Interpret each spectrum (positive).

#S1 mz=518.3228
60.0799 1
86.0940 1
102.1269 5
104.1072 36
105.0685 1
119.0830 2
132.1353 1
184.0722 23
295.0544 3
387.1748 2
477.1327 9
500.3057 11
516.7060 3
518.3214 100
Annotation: Fragments are those of a lysophosphatidylcholine. Mass fits LPC 18:3, C26H48NO7P, as [M+H]+. It comes off at 34 s.
Fragment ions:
- 518.3214 C26H49NO7P+ precursor
- 184.0722 C9H12O4+•
- 104.1072 C5H14NO+
- 102.1269 C6H16N+

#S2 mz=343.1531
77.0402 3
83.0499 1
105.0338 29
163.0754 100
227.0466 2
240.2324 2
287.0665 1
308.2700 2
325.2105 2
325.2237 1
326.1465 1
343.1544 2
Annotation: The ion is C20H23O5+. Class: Benzene and substituted derivatives. It comes off at 58 s.
Fragment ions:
- 343.1544 C20H23O5+ precursor
- 163.0754 C10H11O2+
- 105.0338 C7H5O+

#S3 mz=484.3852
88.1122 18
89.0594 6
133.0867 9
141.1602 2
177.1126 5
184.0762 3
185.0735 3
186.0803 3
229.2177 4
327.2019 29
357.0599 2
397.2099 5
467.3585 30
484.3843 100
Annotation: The ion is C24H54NO8+. It comes off at 67 s.
Fragment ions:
- 484.3843 C24H54NO8+ precursor
- 467.3585 C24H51O8+ loss of NH3
- 327.2019 C14H31O8+
- 177.1126 C8H17O4+
- 133.0867 C6H13O3+
- 89.0594 C4H9O2+

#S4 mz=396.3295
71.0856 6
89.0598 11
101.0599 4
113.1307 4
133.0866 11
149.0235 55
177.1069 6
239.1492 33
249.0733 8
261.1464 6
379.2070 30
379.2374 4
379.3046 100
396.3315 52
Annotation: Ion C20H46NO6+, likely [M+NH4]+ of C20H42O6; structure open. Class: Organooxygen compounds. It comes off at 71 s.
Fragment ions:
- 396.3315 C20H46NO6+ precursor
- 379.3046 C20H43O6+ loss of NH3
- 239.1492 C10H23O6+
- 133.0866 C6H13O3+
- 101.0599 C5H9O2+
- 89.0598 C4H9O2+
- 71.0856 C5H11+
Ranked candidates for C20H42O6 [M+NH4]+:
- 2-[2-[2-[2-(2-decoxyethoxy)ethoxy]ethoxy]ethoxy]ethanol, CCCCCCCCCCOCCOCCOCCOCCOCCO (38%)
- CCCCCCC(C)CCOCCOCCOCCOCCOCCO (10%)
- other (52%)

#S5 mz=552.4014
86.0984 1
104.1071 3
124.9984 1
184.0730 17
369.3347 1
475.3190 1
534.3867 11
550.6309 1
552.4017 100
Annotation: Level 3: LPC 20:0 | C28H58NO7P | [M+H]+. Branching and the place of the chain on the backbone are not determined. It comes off at 194 s.
Fragment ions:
- 552.4017 C28H59NO7P+ precursor
- 475.3190 C25H48O6P+ loss of C3H11NO
- 369.3347 C23H45O3+
- 184.0730 C5H15NO4P+
- 104.1071 C5H14NO+

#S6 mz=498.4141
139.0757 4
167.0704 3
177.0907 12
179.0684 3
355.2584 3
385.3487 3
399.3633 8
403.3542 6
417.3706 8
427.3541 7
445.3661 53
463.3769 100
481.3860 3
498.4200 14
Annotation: Ion C29H56NO5+, likely [M+NH4]+ of C29H52O5; structure open. It comes off at 212 s.
Fragment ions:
- 498.4200 C29H56NO5+ precursor
- 463.3769 C29H51O4+ loss of H2O + NH3
- 445.3661 C29H49O3+ loss of 2 H2O + NH3
- 417.3706 C28H49O2+ loss of CH7NO3
- 399.3633 C28H47O+ loss of CH9NO4
- 177.0907 C11H13O2+

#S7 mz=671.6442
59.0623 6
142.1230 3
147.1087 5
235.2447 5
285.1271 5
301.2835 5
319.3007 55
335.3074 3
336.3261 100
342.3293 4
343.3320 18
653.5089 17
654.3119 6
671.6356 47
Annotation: The ion is C44H83N2O2+. It comes off at 235 s.
Fragment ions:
- 343.3320 C20H43N2O2+
- 336.3261 C22H42NO+
- 319.3007 C22H39O+
- 301.2835 C17H37N2O2+

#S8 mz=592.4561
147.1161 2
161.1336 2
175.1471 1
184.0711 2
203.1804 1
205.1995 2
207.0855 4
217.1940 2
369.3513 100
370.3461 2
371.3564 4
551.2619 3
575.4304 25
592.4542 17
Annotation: Best ion formula, uncertain: C35H62NO6+. It comes off at 245 s.
Fragment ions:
- 592.4542 C35H62NO6+ precursor
- 575.4304 C35H59O6+ loss of NH3
- 369.3513 C27H45+
- 207.0855 C8H15O6+
Ranked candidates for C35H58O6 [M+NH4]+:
- CC(C)CCCC(C)C1CCC2C3CC=C4CC(OC(=O)CCC(=O)OCCOCCO)CCC4(C)C3CCC12C (10%)
- CC(C)CCCC(C)C1CCC2C3CC=C4CC(OC(=O)OCC5CC(O)CC(O)C5O)CCC4(C)C3CCC12C (4%)
- other (86%)

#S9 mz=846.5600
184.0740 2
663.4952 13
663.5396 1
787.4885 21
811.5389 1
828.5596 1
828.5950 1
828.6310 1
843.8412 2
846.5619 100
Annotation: [M+Na]+ of PC 38:5;O, C46H82NO9P. It comes off at 302 s.
Fragment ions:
- 846.5619 C46H82NNaO9P+ precursor
- 787.4885 C43H73NaO9P+ loss of C3H9N

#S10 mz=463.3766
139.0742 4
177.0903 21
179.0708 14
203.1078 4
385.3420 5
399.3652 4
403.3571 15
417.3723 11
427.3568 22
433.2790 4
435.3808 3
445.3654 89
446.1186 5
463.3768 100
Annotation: The ion is C29H51O4+. It comes off at 303 s.
Fragment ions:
- 463.3768 C29H51O4+ precursor
- 445.3654 C29H49O3+ loss of H2O
- 427.3568 C29H47O2+ loss of 2 H2O
- 417.3723 C28H49O2+ loss of CH2O2
- 403.3571 C27H47O2+ loss of C2H4O2
- 203.1078 C13H15O2+
- 179.0708 C10H11O3+
- 177.0903 C11H13O2+

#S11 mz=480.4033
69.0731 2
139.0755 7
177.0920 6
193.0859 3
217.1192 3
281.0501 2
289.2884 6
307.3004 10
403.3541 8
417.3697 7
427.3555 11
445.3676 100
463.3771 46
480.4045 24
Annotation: Best ion formula, uncertain: C29H54NO4+. It comes off at 306 s.
Fragment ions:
- 480.4045 C29H54NO4+ precursor
- 463.3771 C29H51O4+ loss of NH3
- 445.3676 C29H49O3+ loss of H2O + NH3
- 427.3555 C29H47O2+ loss of 2 H2O + NH3
- 307.3004 C21H39O+
- 289.2884 C21H37+
- 177.0920 C11H13O2+
- 139.0755 C8H11O2+

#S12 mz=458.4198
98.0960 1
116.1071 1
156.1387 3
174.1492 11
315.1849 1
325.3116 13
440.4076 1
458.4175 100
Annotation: Ion C27H56NO4+, likely [M+H]+ of C27H55NO4; structure open. Class: Fatty Acyls. It comes off at 315 s.
Fragment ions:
- 458.4175 C27H56NO4+ precursor
- 440.4076 C27H54NO3+ loss of H2O
- 325.3116 C21H41O2+
- 174.1492 C9H20NO2+
- 156.1387 C9H18NO+
- 116.1071 C6H14NO+
- 98.0960 C6H12N+
Ranked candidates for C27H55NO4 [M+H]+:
- CCCCCCCCCCCCCCCCCC(=O)OC(C)CN(CC(C)O)CC(C)O (in silico) (10%)
- other (90%)

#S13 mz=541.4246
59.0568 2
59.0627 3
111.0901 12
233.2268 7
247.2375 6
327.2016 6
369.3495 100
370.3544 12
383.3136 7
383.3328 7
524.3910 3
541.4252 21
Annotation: The ion is C35H57O4+. Class: Steroids and steroid derivatives. It comes off at 329 s.
Fragment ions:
- 541.4252 C35H57O4+ precursor
- 383.3328 C27H43O+
- 383.3136 C23H43O4+
- 369.3495 C27H45+
- 233.2268 C17H29+

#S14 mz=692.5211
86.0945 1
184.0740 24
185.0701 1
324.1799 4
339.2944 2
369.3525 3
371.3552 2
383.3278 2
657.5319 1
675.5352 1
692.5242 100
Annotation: [M+H]+ of PC 29:0, C37H74NO8P (rule-based lipid annotation). Sum composition; the individual chains are not resolved. It comes off at 339 s.
Fragment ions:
- 692.5242 C37H75NO8P+ precursor
- 369.3525 C27H45+
- 324.1799 C17H26NO5+
- 184.0740 C5H15NO4P+

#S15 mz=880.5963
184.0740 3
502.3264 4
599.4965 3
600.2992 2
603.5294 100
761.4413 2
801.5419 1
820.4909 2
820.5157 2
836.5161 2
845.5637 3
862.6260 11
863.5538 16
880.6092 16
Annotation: Ion C45H87NO13P+, likely [M+NH4]+ of C45H83O13P; structure open. Class: Glycerophospholipids. It comes off at 357 s.

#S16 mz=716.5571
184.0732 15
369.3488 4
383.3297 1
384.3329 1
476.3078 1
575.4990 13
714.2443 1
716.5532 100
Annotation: ether phosphatidylcholine; PC O-32:2; C40H78NO7P; [M+H]+. It comes off at 389 s.
Fragment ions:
- 716.5532 C40H79NO7P+ precursor
- 383.3297 C27H43O+
- 184.0732 C5H15NO4P+

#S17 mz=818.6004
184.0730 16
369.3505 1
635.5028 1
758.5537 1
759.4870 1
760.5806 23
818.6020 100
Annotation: Level 3: PC O-40:7 | C48H84NO7P | [M+H]+. It comes off at 398 s.
Fragment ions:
- 818.6020 C48H85NO7P+ precursor
- 760.5806 C46H81O6P+•
- 184.0730 C5H15NO4P+

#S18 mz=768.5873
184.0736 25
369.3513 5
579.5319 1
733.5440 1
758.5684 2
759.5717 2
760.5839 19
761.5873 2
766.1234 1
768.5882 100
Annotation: Lipid: PC O-36:4 (C44H82NO7P, [M+H]+). It comes off at 403 s.
Fragment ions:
- 768.5882 C44H83NO7P+ precursor
- 369.3513 C27H45+
- 184.0736 C5H15NO4P+

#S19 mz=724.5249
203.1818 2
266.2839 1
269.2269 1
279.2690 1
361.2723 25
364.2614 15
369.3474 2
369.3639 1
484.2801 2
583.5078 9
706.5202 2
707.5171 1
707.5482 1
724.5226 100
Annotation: Level 3: C41H74NO7P | [M+H]+ | PE O-36:5 or isomer. Only the total of carbons and double bonds is known. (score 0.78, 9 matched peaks). It comes off at 404 s.
Fragment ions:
- 724.5226 C41H75NO7P+ precursor
- 583.5078 C39H67O3+
- 484.2801 C25H43NO6P+
- 361.2723 C23H37O3+
- 279.2690 C19H35O+
- 269.2269 C20H29+
- 266.2839 C18H36N+

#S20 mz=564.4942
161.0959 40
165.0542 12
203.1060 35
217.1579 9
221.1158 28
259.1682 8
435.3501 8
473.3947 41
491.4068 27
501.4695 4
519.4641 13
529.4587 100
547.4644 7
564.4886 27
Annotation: Ion C35H66NO4+, likely [M+NH4]+ of C35H62O4; structure open. Class: Fatty Acyls. It comes off at 447 s.
Fragment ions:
- 529.4587 C35H61O3+ loss of H2O + NH3
- 519.4641 C33H61NO3+•
- 491.4068 C31H55O4+ loss of C4H11N
- 259.1682 C17H23O2+
- 217.1579 C15H21O+
- 203.1060 C13H15O2+
- 165.0542 C9H9O3+
- 161.0959 C11H13O+
Ranked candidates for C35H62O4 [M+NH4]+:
- CCCCCCCCCCCCCCCCCCOC(=O)CC(O)c1cc(C(C)(C)C)c(O)c(C(C)(C)C)c1 (32%)
- CCCCCCCCCCCCCCCCCCOC(=O)C(CO)c1cc(C(C)(C)C)c(O)c(C(C)(C)C)c1 (4%)
- CCCCCCCCCCCCCCCCCCOC(=O)C(O)Cc1cc(C(C)(C)C)c(O)c(C(C)(C)C)c1 (4%)
- CCCCCCCCCCCCCCCCCCOC(=O)CCc1cc(C(C)(C)C)c(OO)c(C(C)(C)C)c1 (4%)
- other (56%)

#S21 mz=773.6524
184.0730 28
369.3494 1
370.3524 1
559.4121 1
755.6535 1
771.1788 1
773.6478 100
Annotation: SM 39:1;O2, C44H89N2O6P, [M+H]+; sphingomyelin by its class-specific fragments. Only the total of carbons and double bonds is known. It comes off at 451 s.
Fragment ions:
- 773.6478 C44H90N2O6P+ precursor
- 369.3494 C22H45N2O2+
- 184.0730 C5H15NO4P+

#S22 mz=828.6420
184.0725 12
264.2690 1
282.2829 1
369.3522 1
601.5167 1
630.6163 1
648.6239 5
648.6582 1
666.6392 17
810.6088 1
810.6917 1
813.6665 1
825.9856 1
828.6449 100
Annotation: Formula only (level 4): ion C47H91NO8P+; adduct uncertain. It comes off at 464 s.
Fragment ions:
- 828.6449 C47H91NO8P+ precursor
- 666.6392 C42H84NO4+
- 630.6163 C42H80NO2+
- 369.3522 C27H45+
- 184.0725 C5H15NO4P+

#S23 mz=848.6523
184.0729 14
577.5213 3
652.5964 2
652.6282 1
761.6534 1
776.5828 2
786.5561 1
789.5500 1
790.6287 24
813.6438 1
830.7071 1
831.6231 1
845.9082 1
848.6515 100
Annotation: Lipid: PC O-42:6 (C50H90NO7P, [M+H]+). Only the total of carbons and double bonds is known. It comes off at 466 s.
Fragment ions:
- 848.6515 C50H91NO7P+ precursor
- 184.0729 C5H15NO4P+

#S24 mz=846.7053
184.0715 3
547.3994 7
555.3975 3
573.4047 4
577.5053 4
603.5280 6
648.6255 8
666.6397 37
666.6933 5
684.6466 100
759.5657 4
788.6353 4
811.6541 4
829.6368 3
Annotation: Ion C48H96NO10+, likely [M+H]+ of C48H95NO10; structure open. Class: Sphingolipids. It comes off at 484 s.
Fragment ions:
- 684.6466 C42H86NO5+
- 666.6933 C47H88N+
- 666.6397 C42H84NO4+
- 648.6255 C42H82NO3+
- 577.5053 C33H69O7+

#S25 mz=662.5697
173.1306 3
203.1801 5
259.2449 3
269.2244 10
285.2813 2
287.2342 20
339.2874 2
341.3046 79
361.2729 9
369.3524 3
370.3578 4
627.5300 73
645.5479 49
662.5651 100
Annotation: Head-group and chain ions give diacylglycerol: DG 18:0_20:4, C41H72O5, [M+NH4]+. Chain lengths come from the fragments; sn-positions and double-bond positions are open. It comes off at 488 s.
Fragment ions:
- 662.5651 C41H76NO5+ precursor
- 645.5479 C41H73O5+ loss of NH3
- 369.3524 C27H45+
- 361.2729 C23H37O3+
- 341.3046 C21H41O3+
- 203.1801 C15H23+

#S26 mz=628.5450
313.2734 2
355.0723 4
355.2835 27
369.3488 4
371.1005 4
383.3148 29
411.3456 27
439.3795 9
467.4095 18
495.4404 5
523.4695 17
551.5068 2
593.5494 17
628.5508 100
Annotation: Ion C37H74NO6+, likely [M+NH4]+ of C37H70O6; structure open. Class: Glycerolipids. It comes off at 502 s.
Fragment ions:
- 628.5508 C37H74NO6+ precursor
- 523.4695 C33H63O4+
- 495.4404 C31H59O4+
- 467.4095 C29H55O4+
- 439.3795 C27H51O4+
- 411.3456 C25H47O4+
- 383.3148 C23H43O4+
- 355.2835 C21H39O4+
- 313.2734 C19H37O3+

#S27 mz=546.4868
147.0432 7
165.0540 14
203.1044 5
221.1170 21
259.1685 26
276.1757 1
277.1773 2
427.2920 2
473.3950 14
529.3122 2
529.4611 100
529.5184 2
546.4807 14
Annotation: The ion is C35H64NO3+. It comes off at 506 s.
Fragment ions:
- 529.4611 C35H61O3+ loss of NH3
- 259.1685 C17H23O2+
- 221.1170 C13H17O3+
- 165.0540 C9H9O3+
- 147.0432 C9H7O2+

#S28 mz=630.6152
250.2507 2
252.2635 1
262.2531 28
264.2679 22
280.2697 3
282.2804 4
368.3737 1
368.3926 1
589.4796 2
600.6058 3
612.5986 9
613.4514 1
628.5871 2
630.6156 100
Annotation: Fragments are those of a ceramide. Mass fits Cer 42:2;O2, C42H81NO3, as [M+H-H2O]+. It comes off at 514 s.
Fragment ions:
- 630.6156 C42H80NO2+ precursor
- 600.6058 C41H78NO+ loss of CH2O
- 282.2804 C18H36NO+
- 264.2679 C18H34N+
- 262.2531 C18H32N+

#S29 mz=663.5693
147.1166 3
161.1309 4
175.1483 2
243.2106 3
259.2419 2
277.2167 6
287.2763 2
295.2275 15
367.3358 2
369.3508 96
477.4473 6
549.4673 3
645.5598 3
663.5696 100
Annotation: The ion is C45H75O3+. Class: Steroids and steroid derivatives. It comes off at 514 s.
Fragment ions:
- 663.5696 C45H75O3+ precursor
- 477.4473 C35H57+
- 369.3508 C27H45+
- 295.2275 C18H31O3+
- 277.2167 C18H29O2+

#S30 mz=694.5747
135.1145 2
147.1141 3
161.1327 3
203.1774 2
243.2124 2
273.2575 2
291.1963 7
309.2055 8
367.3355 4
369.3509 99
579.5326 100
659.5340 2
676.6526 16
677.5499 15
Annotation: Ion C45H76NO4+, likely [M+NH4]+ of C45H72O4; structure open. Class: Steroids and steroid derivatives. It comes off at 519 s.
Fragment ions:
- 677.5499 C45H73O4+ loss of NH3
- 579.5326 C37H71O4+
- 369.3509 C27H45+
- 367.3355 C27H43+
- 309.2055 C18H29O4+
- 291.1963 C18H27O3+

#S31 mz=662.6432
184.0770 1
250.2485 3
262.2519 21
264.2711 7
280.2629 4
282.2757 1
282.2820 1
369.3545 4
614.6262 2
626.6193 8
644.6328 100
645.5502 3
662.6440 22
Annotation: Ion C43H84NO3+, likely [M+H]+ of C43H83NO3; structure open. It comes off at 526 s.
Fragment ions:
- 662.6440 C43H84NO3+ precursor
- 644.6328 C43H82NO2+ loss of H2O
- 262.2519 C18H32N+

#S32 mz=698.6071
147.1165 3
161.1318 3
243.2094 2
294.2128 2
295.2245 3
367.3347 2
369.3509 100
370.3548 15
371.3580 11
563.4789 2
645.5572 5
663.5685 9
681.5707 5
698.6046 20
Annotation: Ion C45H80NO4+, likely [M+NH4]+ of C45H76O4; structure open. Class: Steroids and steroid derivatives. It comes off at 529 s.
Fragment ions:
- 698.6046 C45H80NO4+ precursor
- 663.5685 C45H75O3+ loss of H2O + NH3
- 645.5572 C45H73O2+ loss of 2 H2O + NH3
- 369.3509 C27H45+

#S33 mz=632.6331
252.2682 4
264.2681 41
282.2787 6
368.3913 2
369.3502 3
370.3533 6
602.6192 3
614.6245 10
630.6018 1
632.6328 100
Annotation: The ion is C42H82NO2+. Class: Sphingolipids. It comes off at 534 s.
Fragment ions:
- 632.6328 C42H82NO2+ precursor
- 614.6245 C42H80NO+ loss of H2O
- 282.2787 C18H36NO+
- 264.2681 C18H34N+
- 252.2682 C17H34N+

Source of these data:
Species: Rattus norvegicus
Sample: method: reversed phase LC-QTOF; feeding state: Fed; time: 52 weeks of diet; material: plasma; treatment: caloric restriction 40%; genotype: high capacity runner
Data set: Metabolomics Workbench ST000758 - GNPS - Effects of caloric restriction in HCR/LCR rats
